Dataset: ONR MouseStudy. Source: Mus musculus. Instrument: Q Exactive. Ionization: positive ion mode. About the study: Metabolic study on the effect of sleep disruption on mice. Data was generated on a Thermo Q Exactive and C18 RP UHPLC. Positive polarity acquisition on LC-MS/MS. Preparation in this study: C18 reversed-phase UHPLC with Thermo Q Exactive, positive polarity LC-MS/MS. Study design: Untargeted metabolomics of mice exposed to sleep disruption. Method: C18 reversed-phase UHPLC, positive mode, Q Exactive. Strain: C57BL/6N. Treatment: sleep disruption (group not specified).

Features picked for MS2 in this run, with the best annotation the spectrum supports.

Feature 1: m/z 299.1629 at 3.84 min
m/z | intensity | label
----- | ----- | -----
299.164 | 81 | C19H23O3+ precursor
253.195 | 31 | 
253.158 | 40 | C18H21O+ loss of CH2O2
252.183 | 14 | 
211.148 | 31 | C16H19+ loss of C3H4O3
197.132 | 14 | C15H17+
171.117 | 23 | C13H15+
155.085 | 100 | C12H11+
145.101 | 74 | C11H13+
131.085 | 27 | C10H11+
109.101 | 16 | C8H13+
107.085 | 19 | C8H11+
95.086 | 21 | C7H11+
81.070 | 16 | C6H9+
-> Ion formula C19H23O3+; adduct and structure open.
Ranked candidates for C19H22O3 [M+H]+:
  CC(=O)c1ccc2c(c1)C1C(=O)OCC3(C)CCCC2(C)C13: 0.07
  CC(C)c1ccc2c(c1)C(=O)CC1C3(C)CCCC21OC3=O: 0.04
  none of these: 0.89

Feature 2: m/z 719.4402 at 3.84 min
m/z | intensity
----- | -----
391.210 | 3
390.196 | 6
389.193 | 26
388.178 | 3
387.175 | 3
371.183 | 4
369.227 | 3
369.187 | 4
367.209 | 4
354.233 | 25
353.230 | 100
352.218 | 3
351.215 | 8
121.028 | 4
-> Unknown.

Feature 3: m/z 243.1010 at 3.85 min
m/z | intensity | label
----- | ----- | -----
243.101 | 100 | C15H15O3+ precursor
225.092 | 5 | C15H13O2+ loss of H2O
211.075 | 5 | C14H11O2+ loss of CH4O
183.080 | 6 | C13H11O+ loss of C2H4O2
161.133 | 6 | 
149.060 | 29 | C9H9O2+ loss of C6H6O
135.044 | 5 | C8H7O2+
133.065 | 21 | C9H9O+
123.044 | 8 | C7H7O2+
121.065 | 24 | C8H9O+
119.049 | 22 | C8H7O+
107.049 | 10 | C7H7O+
105.070 | 10 | C8H9+
91.054 | 12 | C7H7+
-> Ion formula C15H15O3+; adduct and structure open. Class: Stilbenes.

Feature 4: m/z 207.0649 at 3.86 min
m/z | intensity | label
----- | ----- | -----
207.065 | 100 | C11H11O4+ precursor
192.041 | 13 | C10H8O4+•
179.070 | 35 | C10H11O3+ loss of CO
165.114 | 10 | 
164.047 | 26 | C9H8O3+•
151.075 | 20 | C9H11O2+ loss of C2O2
147.117 | 21 | 
147.044 | 29 | C9H7O2+ loss of C2H4O2
143.997 | 10 | 
119.049 | 25 | C8H7O+ loss of C3H4O3
93.070 | 37 | C7H9+
91.054 | 21 | C7H7+
84.960 | 26 | 
79.054 | 14 | C6H7+
-> Ion formula C11H11O4+; adduct and structure open.

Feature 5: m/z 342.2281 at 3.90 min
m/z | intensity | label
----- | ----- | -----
307.190 | 58 | C18H27O4+ loss of H2O + NH3
289.179 | 41 | C18H25O3+ loss of 2 H2O + NH3
209.117 | 89 | C12H17O3+
191.107 | 31 | 
177.127 | 37 | C12H17O+
169.086 | 100 | C9H13O3+
163.112 | 23 | C11H15O+
151.075 | 85 | C9H11O2+
123.080 | 53 | C8H11O+
107.049 | 25 | C7H7O+
105.070 | 49 | C8H9+
99.080 | 45 | C6H11O+
95.086 | 26 | C7H11+
71.086 | 47 | C5H11+
-> Ion C18H32NO5+, likely [M+NH4]+ of C18H28O5; structure open.

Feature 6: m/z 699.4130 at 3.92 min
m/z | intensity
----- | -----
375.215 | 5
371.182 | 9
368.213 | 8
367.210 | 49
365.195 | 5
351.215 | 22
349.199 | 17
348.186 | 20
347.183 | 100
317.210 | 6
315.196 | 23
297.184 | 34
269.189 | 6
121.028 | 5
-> No annotation.

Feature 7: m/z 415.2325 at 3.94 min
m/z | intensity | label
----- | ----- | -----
415.233 | 33 | C21H35O8+ precursor
227.128 | 40 | C12H19O4+
189.112 | 69 | C9H17O4+
171.102 | 13 | C9H15O3+
153.091 | 11 | C9H13O2+
135.080 | 11 | C9H11O+
126.099 | 9 | 
125.096 | 100 | C8H13O+
107.086 | 24 | C8H11+
97.101 | 86 | C7H13+
83.086 | 26 | C6H11+
81.070 | 10 | C6H9+
67.055 | 12 | C5H7+
55.055 | 20 | C4H7+
-> Ion formula C21H35O8+; adduct and structure open.

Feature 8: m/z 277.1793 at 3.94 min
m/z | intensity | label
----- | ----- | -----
277.179 | 100 | C17H25O3+ precursor
232.178 | 13 | 
231.174 | 62 | C16H23O+ loss of CH2O2
213.164 | 24 | C16H21+ loss of CH2O2 + H2O
173.132 | 10 | C13H17+
167.107 | 7 | C10H15O2+
149.096 | 6 | C10H13O+
139.112 | 12 | C9H15O+
123.080 | 52 | C8H11O+
121.101 | 33 | C9H13+
111.080 | 7 | C7H11O+
109.065 | 26 | C7H9O+
97.065 | 11 | C6H9O+
95.085 | 6 | C7H11+
-> Ion formula C17H25O3+; adduct and structure open.

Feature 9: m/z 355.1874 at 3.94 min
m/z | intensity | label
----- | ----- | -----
355.188 | 56 | C20H28NaO4+ precursor
338.180 | 24 | 
337.177 | 100 | C20H26NaO3+ loss of H2O
321.206 | 3 | 
315.195 | 5 | C20H27O3+ loss of HNaO
297.184 | 10 | 
291.195 | 2 | 
273.185 | 3 | 
269.190 | 3 | 
251.179 | 3 | 
225.091 | 3 | 
107.086 | 2 | 
95.086 | 3 | 
81.070 | 3 | 
-> Ion formula C20H28NaO4+; adduct and structure open.

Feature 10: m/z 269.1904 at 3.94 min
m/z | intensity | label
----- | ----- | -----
269.190 | 100 | C19H25O+ precursor
251.181 | 7 | C19H23+ loss of H2O
227.143 | 8 | C16H19O+ loss of C3H6
211.148 | 16 | C16H19+ loss of C3H6O
175.112 | 12 | C12H15O+ loss of C7H10
169.101 | 12 | C13H13+
155.085 | 12 | C12H11+
131.086 | 7 | C10H11+
113.023 | 8 | 
95.086 | 15 | C7H11+
93.070 | 8 | C7H9+
85.065 | 7 | C5H9O+
81.070 | 12 | C6H9+
59.050 | 20 | C3H7O+
-> Ion formula C19H25O+; adduct and structure open.

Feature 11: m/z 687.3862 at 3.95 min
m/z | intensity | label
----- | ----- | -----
356.191 | 20 | 
355.188 | 100 | C20H28NaO4+
338.180 | 13 | 
337.177 | 61 | C20H26NaO3+
-> Ion formula C40H56NaO8+; adduct and structure open.

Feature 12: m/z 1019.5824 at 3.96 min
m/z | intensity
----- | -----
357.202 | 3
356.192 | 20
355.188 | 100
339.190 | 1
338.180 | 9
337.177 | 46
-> Unknown.

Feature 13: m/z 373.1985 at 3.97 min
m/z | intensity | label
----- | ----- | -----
373.199 | 100 | C20H30NaO5+ precursor
356.191 | 9 | 
355.188 | 35 | C20H28NaO4+ loss of H2O
332.193 | 15 | 
331.190 | 51 | C20H27O4+ loss of H3NaO
311.196 | 8 | C19H28NaO2+ loss of CH2O3
204.110 | 8 | 
203.107 | 44 | C13H15O2+
155.107 | 12 | C9H15O2+
151.075 | 9 | C9H11O2+
123.080 | 7 | C8H11O+
105.070 | 9 | C8H9+
95.086 | 11 | C7H11+
93.070 | 7 | C7H9+
-> Ion C20H30NaO5+, likely [M+Na]+ of C20H30O5; structure open.

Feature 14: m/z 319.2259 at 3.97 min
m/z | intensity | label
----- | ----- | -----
319.226 | 70 | C20H31O3+ precursor
301.215 | 77 | C20H29O2+ loss of H2O
300.203 | 63 | 
277.179 | 42 | C17H25O3+ loss of C3H6
273.221 | 100 | C19H29O+ loss of CH2O2
255.210 | 85 | C19H27+ loss of CH2O2 + H2O
254.198 | 55 | 
147.117 | 39 | C11H15+
131.085 | 44 | C10H11+
121.101 | 57 | C9H13+
109.101 | 67 | C8H13+
107.086 | 40 | C8H11+
95.086 | 70 | C7H11+
81.070 | 49 | C6H9+
-> Ion formula C20H31O3+; adduct and structure open.

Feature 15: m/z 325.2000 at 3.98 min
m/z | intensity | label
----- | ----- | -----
307.190 | 78 | C18H27O4+ loss of H2O
289.179 | 97 | C18H25O3+ loss of 2 H2O
273.185 | 52 | 
231.174 | 51 | C16H23O+ loss of C2H6O4
213.164 | 46 | C16H21+
169.086 | 66 | C9H13O3+
163.112 | 45 | C11H15O+
151.075 | 100 | C9H11O2+
123.080 | 71 | C8H11O+
105.070 | 79 | C8H9+
99.080 | 49 | C6H11O+
95.086 | 57 | C7H11+
81.070 | 53 | C6H9+
71.086 | 65 | C5H11+
-> Ion formula C18H29O5+; adduct and structure open.

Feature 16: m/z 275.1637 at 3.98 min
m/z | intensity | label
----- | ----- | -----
275.164 | 100 | C17H23O3+ precursor
230.162 | 6 | 
229.159 | 32 | C16H21O+ loss of CH2O2
173.096 | 17 | C12H13O+
159.080 | 11 | C11H11O+
147.080 | 40 | C10H11O+
133.101 | 7 | C10H13+
133.065 | 12 | C9H9O+
121.065 | 5 | C8H9O+
109.101 | 8 | C8H13+
107.049 | 12 | C7H7O+
105.070 | 9 | C8H9+
97.065 | 7 | C6H9O+
95.086 | 6 | C7H11+
-> Ion formula C17H23O3+; adduct and structure open. Possibly formed in the source.

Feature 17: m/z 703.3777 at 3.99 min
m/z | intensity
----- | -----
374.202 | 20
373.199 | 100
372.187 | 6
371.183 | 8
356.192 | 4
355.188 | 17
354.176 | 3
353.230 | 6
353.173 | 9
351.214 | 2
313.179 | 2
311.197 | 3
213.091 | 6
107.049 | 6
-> Not annotated.

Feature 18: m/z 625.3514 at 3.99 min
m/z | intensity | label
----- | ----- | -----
447.347 | 1 | 
314.182 | 19 | 
313.179 | 100 | C20H25O3+
268.178 | 2 | 
267.174 | 9 | C19H23O+
249.163 | 2 | 
225.164 | 1 | 
211.112 | 6 | C15H15O+
197.096 | 5 | C14H13O+
186.099 | 9 | 
185.096 | 80 | C13H13O+
171.117 | 2 | 
145.065 | 2 | 
-> Ion formula C40H49O6+; adduct and structure open.

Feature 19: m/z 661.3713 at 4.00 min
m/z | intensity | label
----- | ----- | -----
354.176 | 4 | 
353.173 | 4 | 
332.193 | 10 | 
331.189 | 50 | C20H27O4+
330.175 | 4 | 
329.172 | 4 | 
314.182 | 21 | 
313.179 | 100 | C20H25O3+
277.216 | 3 | 
267.174 | 6 | C19H23O+
203.107 | 14 | C13H15O2+
186.099 | 4 | 
185.096 | 33 | C13H13O+
159.080 | 4 | 
-> Ion formula C40H53O8+; adduct and structure open.

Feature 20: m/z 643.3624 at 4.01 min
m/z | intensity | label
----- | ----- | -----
447.348 | 2 | 
332.194 | 5 | 
331.190 | 25 | C20H27O4+
314.182 | 22 | 
313.179 | 100 | C20H25O3+
267.174 | 9 | C19H23O+
211.112 | 3 | 
203.107 | 11 | C13H15O2+
197.096 | 3 | 
191.070 | 2 | 
186.100 | 6 | 
185.096 | 51 | C13H13O+
167.070 | 3 | 
159.080 | 5 | C11H11O+
-> Ion formula C40H51O7+; adduct and structure open. This ion alone may not settle the call.

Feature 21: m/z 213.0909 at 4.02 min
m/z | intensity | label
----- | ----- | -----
213.091 | 90 | C14H13O2+ precursor
195.080 | 5 | C14H11O+ loss of H2O
177.070 | 3 | 
167.085 | 9 | C13H11+ loss of CH2O2
136.047 | 9 | 
135.044 | 100 | C8H7O2+ loss of C6H6
129.070 | 2 | 
121.028 | 7 | C7H5O2+ loss of C7H8
119.049 | 2 | 
109.028 | 3 | 
108.052 | 3 | 
107.049 | 39 | C7H7O+
103.054 | 7 | C8H7+
91.054 | 11 | C7H7+
-> Ion formula C14H13O2+; adduct and structure open. Class: Stilbenes.

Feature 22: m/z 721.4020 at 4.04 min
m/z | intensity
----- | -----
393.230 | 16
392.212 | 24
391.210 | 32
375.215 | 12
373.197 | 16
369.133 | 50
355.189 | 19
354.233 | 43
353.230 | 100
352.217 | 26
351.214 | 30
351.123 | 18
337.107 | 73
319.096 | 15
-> No annotation.

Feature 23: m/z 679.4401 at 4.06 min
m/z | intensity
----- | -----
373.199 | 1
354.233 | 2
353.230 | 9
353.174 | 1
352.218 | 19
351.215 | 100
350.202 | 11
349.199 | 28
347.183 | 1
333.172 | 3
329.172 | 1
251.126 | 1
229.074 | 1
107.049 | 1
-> Unknown.

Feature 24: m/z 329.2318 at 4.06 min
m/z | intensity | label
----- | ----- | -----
293.210 | 100 | C18H29O3+ loss of 2 H2O
277.215 | 34 | 
173.117 | 46 | C9H17O3+
157.122 | 89 | C9H17O2+
139.112 | 74 | C9H15O+
121.101 | 32 | C9H13+
121.028 | 38 | C7H5O2+
109.101 | 60 | C8H13+
99.080 | 45 | C6H11O+
95.085 | 32 | C7H11+
93.070 | 38 | C7H9+
81.070 | 37 | C6H9+
71.086 | 51 | C5H11+
67.055 | 42 | C5H7+
-> Ion C18H33O5+, likely [M+H]+ of C18H32O5; structure open.

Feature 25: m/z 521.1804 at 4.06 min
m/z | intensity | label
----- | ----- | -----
384.152 | 23 | 
383.149 | 100 | C22H23O6+
368.126 | 18 | C21H20O6+•
353.101 | 9 | C20H17O6+
351.123 | 19 | C21H19O5+
323.127 | 12 | C20H19O4+
319.096 | 9 | C20H15O4+
291.100 | 15 | C19H15O3+
263.106 | 8 | C18H15O2+
231.101 | 14 | C14H15O3+
229.086 | 19 | C14H13O3+
167.070 | 18 | C9H11O3+
121.028 | 96 | C7H5O2+
107.049 | 13 | C7H7O+
-> Ion formula C29H29O9+; adduct and structure open.

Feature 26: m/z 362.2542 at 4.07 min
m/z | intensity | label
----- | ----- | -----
309.205 | 59 | C18H29O4+ loss of 2 H2O + NH3
291.195 | 94 | C18H27O3+ loss of H9NO3
167.070 | 91 | C9H11O3+
155.107 | 80 | C9H15O2+
139.112 | 73 | C9H15O+
125.096 | 100 | C8H13O+
109.101 | 84 | C8H13+
107.085 | 76 | C8H11+
97.101 | 60 | C7H13+
95.085 | 99 | C7H11+
93.070 | 90 | C7H9+
81.070 | 100 | C6H9+
79.054 | 63 | C6H7+
67.055 | 99 | C5H7+
-> Ion formula C18H36NO6+; adduct and structure open.

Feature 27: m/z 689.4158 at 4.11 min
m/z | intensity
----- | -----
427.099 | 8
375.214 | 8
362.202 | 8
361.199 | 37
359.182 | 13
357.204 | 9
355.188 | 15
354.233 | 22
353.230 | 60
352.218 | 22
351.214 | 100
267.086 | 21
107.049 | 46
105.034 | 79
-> Unknown.

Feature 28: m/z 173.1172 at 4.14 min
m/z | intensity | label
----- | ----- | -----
173.117 | 10 | C9H17O3+ precursor
155.106 | 4 | C9H15O2+ loss of H2O
137.096 | 4 | 
119.085 | 6 | C9H11+ loss of 3 H2O
110.104 | 10 | 
109.101 | 100 | C8H13+ loss of CH2O2 + H2O
95.085 | 5 | C7H11+ loss of C2H6O3
91.054 | 4 | 
83.086 | 8 | C6H11+ loss of C3H6O3
81.070 | 8 | C6H9+ loss of C3H8O3
68.058 | 5 | 
67.055 | 78 | C5H7+
59.050 | 6 | C3H7O+
55.055 | 4 | 
-> Ion formula C9H17O3+; adduct and structure open.

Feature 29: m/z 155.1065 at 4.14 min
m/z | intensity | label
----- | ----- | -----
111.080 | 4 | C7H11O+ loss of C2H4O
110.104 | 3 | 
109.101 | 35 | C8H13+ loss of CH2O2
95.086 | 5 | C7H11+ loss of C2H4O2
91.054 | 4 | C7H7+ loss of C2H8O2
85.065 | 3 | 
83.086 | 7 | C6H11+ loss of C3H4O2
81.070 | 14 | C6H9+ loss of C3H6O2
71.049 | 4 | 
68.058 | 6 | 
67.055 | 100 | C5H7+ loss of C4H8O2
59.050 | 6 | C3H7O+ loss of C6H8O
57.034 | 5 | C3H5O+ loss of C6H10O
55.055 | 12 | C4H7+
-> Ion formula C9H15O2+; adduct and structure open.

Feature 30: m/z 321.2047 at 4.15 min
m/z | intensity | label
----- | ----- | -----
321.205 | 14 | C19H29O4+ precursor
303.195 | 25 | C19H27O3+ loss of H2O
285.184 | 9 | C19H25O2+ loss of 2 H2O
275.200 | 9 | C18H27O2+ loss of CH2O2
258.193 | 21 | 
257.190 | 100 | C18H25O+ loss of CH2O2 + H2O
239.179 | 21 | C18H23+ loss of CH6O4
233.118 | 10 | C14H17O3+ loss of C5H12O
229.195 | 9 | C17H25+ loss of C2H4O4
197.132 | 15 | 
189.127 | 40 | C13H17O+
135.080 | 32 | C9H11O+
83.086 | 37 | C6H11+
55.055 | 16 | C4H7+
-> Ion C19H29O4+, likely [M+H]+ of C19H28O4; structure open.
Ranked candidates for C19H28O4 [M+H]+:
  CC1(C(=O)O)CCCC2(C)C1CC(=O)C13CC(O)C(CCC12)C3: 0.06
  CC1(C(=O)O)CCCC2(C)C3CC4(O)CCC3(CCC12)CC4=O: 0.04
  CC1(C(=O)O)CCCC2(C)C3CCC4(O)CC3(CCC12)CC4=O: 0.03
  none of these: 0.87
